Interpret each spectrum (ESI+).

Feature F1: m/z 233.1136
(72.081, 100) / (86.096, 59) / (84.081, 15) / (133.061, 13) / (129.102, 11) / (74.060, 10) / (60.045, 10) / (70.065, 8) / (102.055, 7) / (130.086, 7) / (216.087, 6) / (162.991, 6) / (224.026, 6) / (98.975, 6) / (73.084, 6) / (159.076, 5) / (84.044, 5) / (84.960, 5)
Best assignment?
C9H17N2O5+; most likely C9H16N2O5 as [M+H]+. No structure assigned. RT 0.4 min.
Annotated peaks: 60.045 C2H6NO+ (C7H11NO4 lost) | 70.065 C4H8N+ (C5H9NO5 lost) | 72.081 C4H10N+ (C5H7NO5 lost) | 74.060 C3H8NO+ (C6H9NO4 lost) | 84.044 C4H6NO+ (C5H11NO4 lost) | 84.081 C5H10N+ (C4H7NO5 lost) | 86.096 C5H12N+ (C4H5NO5 lost) | 102.055 C4H8NO2+ (C5H9NO3 lost) | 129.102 C6H13N2O+ (C3H4O4 lost) | 130.086 C6H12NO2+ (C3H5NO3 lost) | 133.061 C4H9N2O3+ (C5H8O2 lost) | 159.076 C6H11N2O3+ (C3H6O2 lost) | 216.087 C9H14NO5+ (NH3 lost)

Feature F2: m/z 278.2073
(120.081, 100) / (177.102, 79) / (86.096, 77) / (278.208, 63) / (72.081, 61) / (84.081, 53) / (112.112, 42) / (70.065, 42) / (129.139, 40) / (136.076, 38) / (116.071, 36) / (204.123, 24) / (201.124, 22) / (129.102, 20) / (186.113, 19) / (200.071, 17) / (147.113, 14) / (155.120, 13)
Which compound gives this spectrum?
Ion formula C12H28N3O4+; adduct and structure open. Another ion of the same compound would help confirm this. RT 1.0 min.
Annotated peaks: 70.065 C4H8N+ | 72.081 C4H10N+ | 84.081 C5H10N+ (C7H18N2O4 lost) | 86.096 C5H12N+ (C7H16N2O4 lost) | 112.112 C7H14N+ (C5H14N2O4 lost) | 116.071 C5H10NO2+ (C7H18N2O2 lost) | 120.081 C8H10N+ (C4H18N2O4 lost) | 129.102 C6H13N2O+ (C6H15NO3 lost) | 129.139 C7H17N2+ (C5H11NO4 lost) | 136.076 C8H10NO+ (C4H18N2O3 lost) | 147.113 C6H15N2O2+ (C6H13NO2 lost) | 186.113 C9H16NO3+ (C3H12N2O lost) | 201.124 C9H17N2O3+ (C3H11NO lost) | 204.123 C9H18NO4+ (C3H10N2 lost) | 278.208 C12H28N3O4+ (precursor)

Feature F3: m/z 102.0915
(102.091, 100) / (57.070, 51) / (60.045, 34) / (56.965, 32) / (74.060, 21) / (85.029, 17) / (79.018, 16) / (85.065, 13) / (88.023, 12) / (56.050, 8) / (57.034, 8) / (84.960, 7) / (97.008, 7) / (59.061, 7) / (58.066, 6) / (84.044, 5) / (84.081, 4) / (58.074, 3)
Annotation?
Ion formula C5H12NO+; adduct and structure open. RT 1.1 min.
Annotated peaks: 56.050 C3H6N+ (C2H6O lost) | 57.034 C3H5O+ (C2H7N lost) | 57.070 C4H9+ (CH3NO lost) | 58.066 C3H8N+ (C2H4O lost) | 60.045 C2H6NO+ (C3H6 lost) | 74.060 C3H8NO+ (C2H4 lost) | 84.081 C5H10N+ (H2O lost) | 85.065 C5H9O+ (NH3 lost) | 102.091 C5H12NO+ (precursor)

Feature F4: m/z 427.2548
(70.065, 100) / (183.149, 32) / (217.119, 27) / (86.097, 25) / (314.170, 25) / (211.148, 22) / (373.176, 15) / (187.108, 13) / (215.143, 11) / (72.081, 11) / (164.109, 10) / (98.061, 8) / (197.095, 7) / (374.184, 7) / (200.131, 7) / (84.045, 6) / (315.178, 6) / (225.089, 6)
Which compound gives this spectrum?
C20H35N4O6+; most likely C20H34N4O6 as [M+H]+. No structure assigned. RT 1.3 min.
Structure candidates for C20H34N4O6 [M+H]+, most likely first: CC(C)CC(N)C(=O)N1CCCC1C(=O)N1CCCC1C(=O)NC(C(=O)O)C(C)O (in silico) (0.05) | CCC(C)C(N)C(=O)N1CCCC1C(=O)N1CCCC1C(=O)NC(C(=O)O)C(C)O (in silico) (0.05) | none of these (0.90)
Annotated peaks: 70.065 C4H8N+ | 72.081 C4H10N+ | 86.097 C5H12N+ | 98.061 C5H8NO+ | 183.149 C10H19N2O+ | 187.108 C8H15N2O3+ | 197.095 C14H13O+ | 211.148 C16H19+ | 215.143 C15H19O+ | 217.119 C9H17N2O4+ | 314.170 C14H24N3O5+ (C6H11NO lost)

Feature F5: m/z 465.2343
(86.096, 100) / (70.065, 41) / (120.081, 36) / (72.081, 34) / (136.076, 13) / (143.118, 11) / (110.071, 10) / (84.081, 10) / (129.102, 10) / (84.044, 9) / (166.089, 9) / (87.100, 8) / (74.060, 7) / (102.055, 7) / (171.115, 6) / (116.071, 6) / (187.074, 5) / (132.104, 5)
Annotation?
C22H33N4O7+; most likely C22H32N4O7 as [M+H]+. No structure assigned. RT 2.6 min.
Annotated peaks: 70.065 C4H8N+ | 72.081 C4H10N+ | 74.060 C3H8NO+ | 84.044 C4H6NO+ | 84.081 C5H10N+ | 86.096 C5H12N+ | 102.055 C4H8NO2+ | 110.071 C5H8N3+ | 116.071 C5H10NO2+ | 120.081 C8H10N+ | 129.102 C6H13N2O+ | 136.076 C8H10NO+ | 143.118 C7H15N2O+

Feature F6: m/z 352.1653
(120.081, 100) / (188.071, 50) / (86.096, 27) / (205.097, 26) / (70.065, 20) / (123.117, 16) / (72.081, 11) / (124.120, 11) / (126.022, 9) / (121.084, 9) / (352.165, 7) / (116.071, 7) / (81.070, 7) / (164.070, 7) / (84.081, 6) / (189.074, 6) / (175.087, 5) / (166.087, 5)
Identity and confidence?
[M+H]+ of C20H21N3O3. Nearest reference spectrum H-phe-trp-oh, NC(Cc1ccccc1)C(=O)NC(Cc1c[nH]c2ccccc12)C(=O)O; the fit is partial, so an isomer is as likely. RT 2.7 min.
Annotated peaks: 70.065 C4H8N+ | 72.081 C4H10N+ | 84.081 C5H10N+ | 86.096 C5H12N+ | 116.071 C5H10NO2+ | 120.081 C8H10N+ | 166.087 C9H12NO2+ (C11H10N2O lost) | 175.087 C10H11N2O+ (C10H11NO2 lost) | 188.071 C11H10NO2+ (C9H12N2O lost) | 205.097 C11H13N2O2+ (C9H9NO lost) | 352.165 C20H22N3O3+ (precursor)

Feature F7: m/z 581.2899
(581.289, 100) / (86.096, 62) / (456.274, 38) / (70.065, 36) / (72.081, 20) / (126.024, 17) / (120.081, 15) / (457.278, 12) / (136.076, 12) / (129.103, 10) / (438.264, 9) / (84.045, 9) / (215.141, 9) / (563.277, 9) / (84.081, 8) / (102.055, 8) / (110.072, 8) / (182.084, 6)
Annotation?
Level 4: C28H34F2N10O2 | [M+H]+. RT 2.7 min.
Annotated peaks: 70.065 C4H8N+ | 72.081 C4H10N+ | 84.045 C4H6NO+ | 84.081 C5H10N+ | 86.096 C5H12N+ | 102.055 C4H8NO2+ | 120.081 C8H10N+ | 129.103 C6H13N2O+ | 136.076 C8H10NO+ | 215.141 C8H16FN6+ | 438.264 C23H32N7O2+ (C5H3F2N3 lost) | 563.277 C28H33F2N10O+ (H2O lost) | 581.289 C28H35F2N10O2+ (precursor)

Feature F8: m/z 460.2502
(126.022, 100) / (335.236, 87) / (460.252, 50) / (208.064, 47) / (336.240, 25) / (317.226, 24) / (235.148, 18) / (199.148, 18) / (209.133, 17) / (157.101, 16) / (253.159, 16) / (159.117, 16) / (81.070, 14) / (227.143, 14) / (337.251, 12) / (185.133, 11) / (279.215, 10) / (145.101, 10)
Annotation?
Ion formula probably C26H38NO4S+. RT 3.1 min.
Annotated peaks: 81.070 C6H9+ | 126.022 C2H8NO3S+ | 145.101 C11H13+ | 157.101 C12H13+ | 159.117 C12H15+ | 185.133 C14H17+ | 199.148 C15H19+ | 208.064 C7H14NO4S+ | 209.133 C16H17+ | 227.143 C16H19O+ | 235.148 C18H19+ | 253.159 C18H21O+ | 279.215 C18H31S+ (C8H7NO4 lost) | 317.226 C24H29+ (C2H9NO4S lost) | 335.236 C24H31O+ (C2H7NO3S lost) | 337.251 C24H33O+ (C2H5NO3S lost) | 460.252 C26H38NO4S+ (precursor)

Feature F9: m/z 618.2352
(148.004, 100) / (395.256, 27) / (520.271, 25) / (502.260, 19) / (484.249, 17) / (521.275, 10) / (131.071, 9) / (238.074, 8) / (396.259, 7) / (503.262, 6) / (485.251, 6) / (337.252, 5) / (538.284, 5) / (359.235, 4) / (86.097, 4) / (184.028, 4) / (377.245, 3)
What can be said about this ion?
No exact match. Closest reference: a known compound, CC(CCC(=O)NCCS(=O)(=O)O)C1CCC2C3CCC4CC(OS(=O)(=O)O)CCC4(C)C3CC(O)C12C ([M+Na]+ 602.2428), shifted by +15.9949 (+O). So [M+Na]+ of C26H45NO10S2. The link is tentative. RT 3.5 min.
Annotated peaks: 148.004 C2H7NNaO3S+ | 520.271 C26H43NNaO6S+ (H2O4S lost) | 538.284 C26H45NNaO7S+ (SO3 lost)

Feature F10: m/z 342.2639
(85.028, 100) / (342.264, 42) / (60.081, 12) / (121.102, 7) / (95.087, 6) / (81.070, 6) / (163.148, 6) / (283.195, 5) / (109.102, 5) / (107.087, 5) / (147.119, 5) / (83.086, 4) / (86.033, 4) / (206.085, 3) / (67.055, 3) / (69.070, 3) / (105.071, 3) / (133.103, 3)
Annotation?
Ion formula C19H36NO4+; adduct and structure open. RT 4.5 min.
Annotated peaks: 60.081 C3H10N+ | 81.070 C6H9+ | 85.028 C4H5O2+ | 121.102 C9H13+ | 163.148 C12H19+ (C7H17NO4 lost) | 342.264 C19H36NO4+ (precursor)

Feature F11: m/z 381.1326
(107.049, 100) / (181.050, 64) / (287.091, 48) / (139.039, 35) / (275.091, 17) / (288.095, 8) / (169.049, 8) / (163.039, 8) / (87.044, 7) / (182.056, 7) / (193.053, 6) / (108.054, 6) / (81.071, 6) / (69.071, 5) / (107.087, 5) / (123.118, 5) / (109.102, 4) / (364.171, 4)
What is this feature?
C22H21O6+; most likely C22H20O6 as [M+H]+. No structure assigned. RT 4.7 min.
Structure candidates for C22H20O6 [M+H]+, most likely first: O=C(CCc1ccc(O)cc1)c1c(O)cc(O)c(Cc2ccccc2O)c1O (in silico) (0.17) | CC(=O)c1c(O)c(Cc2ccccc2O)c(O)c(Cc2ccccc2O)c1O (0.04) | none of these (0.79)
Annotated peaks: 69.071 C5H9+ | 81.071 C6H9+ | 87.044 C4H7O2+ | 107.049 C7H7O+ | 109.102 C8H13+ | 139.039 C7H7O3+ | 163.039 C9H7O3+ | 169.049 C8H9O4+ | 181.050 C9H9O4+ | 275.091 C15H15O5+ (C7H6O lost) | 287.091 C16H15O5+ (C6H6O lost)

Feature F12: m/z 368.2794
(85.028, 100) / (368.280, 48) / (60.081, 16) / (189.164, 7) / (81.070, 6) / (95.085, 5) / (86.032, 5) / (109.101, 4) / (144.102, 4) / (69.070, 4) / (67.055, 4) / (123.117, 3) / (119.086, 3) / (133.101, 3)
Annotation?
Level 3: related to CAR 18:2, with -C4H8 (-56.0626 Da). Ion C21H38NO4+, neutral C21H37NO4. Suggests C4H8 fewer (shorter chain). RT 4.7 min.
Annotated peaks: 60.081 C3H10N+ | 67.055 C5H7+ | 69.070 C5H9+ | 81.070 C6H9+ | 85.028 C4H5O2+ | 95.085 C7H11+ | 109.101 C8H13+ | 123.117 C9H15+ | 144.102 C7H14NO2+ | 189.164 C14H21+ (C7H17NO4 lost) | 368.280 C21H38NO4+ (precursor)

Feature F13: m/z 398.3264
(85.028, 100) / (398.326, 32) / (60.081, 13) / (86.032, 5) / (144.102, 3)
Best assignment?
Ion formula C23H44NO4+; adduct and structure open. RT 5.1 min.
Annotated peaks: 60.081 C3H10N+ | 85.028 C4H5O2+ | 398.326 C23H44NO4+ (precursor)

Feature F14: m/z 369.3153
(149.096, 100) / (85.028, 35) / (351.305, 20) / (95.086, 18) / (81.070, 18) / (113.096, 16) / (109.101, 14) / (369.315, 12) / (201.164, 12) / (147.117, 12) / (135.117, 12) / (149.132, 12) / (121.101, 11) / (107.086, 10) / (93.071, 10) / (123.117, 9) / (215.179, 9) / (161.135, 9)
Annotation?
Ion formula C26H41O+; adduct and structure open. RT 5.1 min.
Annotated peaks: 81.070 C6H9+ | 93.071 C7H9+ | 95.086 C7H11+ | 107.086 C8H11+ | 109.101 C8H13+ | 113.096 C7H13O+ | 121.101 C9H13+ | 123.117 C9H15+ | 135.117 C10H15+ | 147.117 C11H15+ | 149.096 C10H13O+ | 149.132 C11H17+ | 201.164 C15H21+ (C11H20O lost) | 215.179 C16H23+ (C10H18O lost) | 351.305 C26H39+ (H2O lost) | 369.315 C26H41O+ (precursor)

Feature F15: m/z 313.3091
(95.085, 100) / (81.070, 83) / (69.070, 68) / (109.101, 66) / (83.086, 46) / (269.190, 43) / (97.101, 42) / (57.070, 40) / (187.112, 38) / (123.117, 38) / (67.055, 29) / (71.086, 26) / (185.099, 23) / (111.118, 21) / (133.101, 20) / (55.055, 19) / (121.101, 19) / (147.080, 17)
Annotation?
C20H41O2+; most likely C20H40O2 as [M+H]+. No structure assigned. RT 5.3 min.
Annotated peaks: 55.055 C4H7+ | 57.070 C4H9+ | 67.055 C5H7+ | 69.070 C5H9+ | 71.086 C5H11+ | 81.070 C6H9+ | 83.086 C6H11+ | 95.085 C7H11+ | 97.101 C7H13+ | 109.101 C8H13+ | 121.101 C9H13+ (C11H28O2 lost) | 123.117 C9H15+ (C11H26O2 lost)

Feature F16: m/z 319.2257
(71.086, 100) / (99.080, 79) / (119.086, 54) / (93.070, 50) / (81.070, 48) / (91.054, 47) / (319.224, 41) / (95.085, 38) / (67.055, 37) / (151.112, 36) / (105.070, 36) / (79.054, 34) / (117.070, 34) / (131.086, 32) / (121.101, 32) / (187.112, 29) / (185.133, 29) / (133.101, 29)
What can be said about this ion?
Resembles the [M+H-H2O]+ spectrum of FA 18:4;O (m/z 275.2006); the precursor differs by +C2H4O. That gives C20H31O3+. Treat the relationship as a lead only. RT 5.3 min.
Annotated peaks: 67.055 C5H7+ | 79.054 C6H7+ | 81.070 C6H9+ | 91.054 C7H7+ | 93.070 C7H9+ | 95.085 C7H11+ | 99.080 C6H11O+ | 105.070 C8H9+ | 117.070 C9H9+ | 119.086 C9H11+ | 121.101 C9H13+ (C11H18O3 lost) | 131.086 C10H11+ (C10H20O3 lost) | 133.101 C10H13+ (C10H18O3 lost) | 151.112 C10H15O+ (C10H16O2 lost) | 185.133 C14H17+ (C6H14O3 lost) | 187.112 C13H15O+ (C7H16O2 lost) | 319.224 C20H31O3+ (precursor)

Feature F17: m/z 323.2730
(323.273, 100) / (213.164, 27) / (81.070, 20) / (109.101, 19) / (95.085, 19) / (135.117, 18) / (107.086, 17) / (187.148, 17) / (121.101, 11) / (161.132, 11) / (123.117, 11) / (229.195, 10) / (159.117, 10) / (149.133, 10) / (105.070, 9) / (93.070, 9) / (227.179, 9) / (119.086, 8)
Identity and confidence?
Ion formula C24H35+; adduct and structure open. RT 5.4 min.
Annotated peaks: 81.070 C6H9+ | 93.070 C7H9+ | 95.085 C7H11+ | 105.070 C8H9+ | 107.086 C8H11+ | 109.101 C8H13+ | 119.086 C9H11+ | 121.101 C9H13+ | 123.117 C9H15+ | 135.117 C10H15+ (C14H20 lost) | 149.133 C11H17+ (C13H18 lost) | 159.117 C12H15+ (C12H20 lost) | 161.132 C12H17+ (C12H18 lost) | 187.148 C14H19+ (C10H16 lost) | 213.164 C16H21+ (C8H14 lost) | 227.179 C17H23+ (C7H12 lost) | 229.195 C17H25+ (C7H10 lost) | 323.273 C24H35+ (precursor)

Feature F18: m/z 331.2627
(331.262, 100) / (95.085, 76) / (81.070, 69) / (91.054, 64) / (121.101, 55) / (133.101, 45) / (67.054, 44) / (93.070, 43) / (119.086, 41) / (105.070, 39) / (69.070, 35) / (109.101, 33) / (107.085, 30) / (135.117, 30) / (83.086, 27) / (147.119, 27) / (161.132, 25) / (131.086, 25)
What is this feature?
Ion formula C22H35O2+; adduct and structure open. RT 5.5 min.
Annotated peaks: 67.054 C5H7+ | 69.070 C5H9+ | 81.070 C6H9+ | 83.086 C6H11+ | 91.054 C7H7+ | 93.070 C7H9+ | 95.085 C7H11+ | 105.070 C8H9+ | 107.085 C8H11+ | 109.101 C8H13+ | 119.086 C9H11+ | 121.101 C9H13+ | 131.086 C10H11+ | 133.101 C10H13+ (C12H22O2 lost) | 135.117 C10H15+ (C12H20O2 lost) | 161.132 C12H17+ (C10H18O2 lost) | 331.262 C22H35O2+ (precursor)

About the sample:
Organism: Mus musculus
Instrument: Q-Exactive
Preparation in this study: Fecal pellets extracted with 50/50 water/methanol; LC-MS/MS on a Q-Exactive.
Sample metadata: material: feces; genotype: LDLR knockout; extract: 50/50 water/methanol; time: collection 15; cage: 1; latitude and longitude as deposited: 32.84 N, 117.26 W; treatment: intermittent hypoxia (IHH); medium: high-fat diet; dose: 8 weeks; setting: In chamber
Data set: Mouse Fecal Metabolites
Repository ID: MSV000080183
